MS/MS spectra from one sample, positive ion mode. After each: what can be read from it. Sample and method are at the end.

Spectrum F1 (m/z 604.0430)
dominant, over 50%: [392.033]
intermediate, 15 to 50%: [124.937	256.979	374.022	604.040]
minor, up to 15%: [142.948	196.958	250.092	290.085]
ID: Unassigned. Eluted at 6.6 min.

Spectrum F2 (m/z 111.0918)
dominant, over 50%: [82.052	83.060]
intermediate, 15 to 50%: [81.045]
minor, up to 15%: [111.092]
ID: Composition C6H11N2+; not identified further. Eluted at 6.6 min.
Peak assignments: m/z 81.045 C4H5N2+; m/z 83.060 C4H7N2+; m/z 111.092 C6H11N2+ precursor

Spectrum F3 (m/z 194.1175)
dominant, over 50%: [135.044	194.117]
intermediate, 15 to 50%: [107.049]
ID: Composition C11H16NO2+; not identified further. Eluted at 6.6 min.
Peak assignments: m/z 107.049 C7H7O+; m/z 135.044 C8H7O2+; m/z 194.117 C11H16NO2+ precursor

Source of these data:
MS platform: Thermo Fusion
Sample: method: positive ion mode; run type: standard; material: metabolite standards
Title: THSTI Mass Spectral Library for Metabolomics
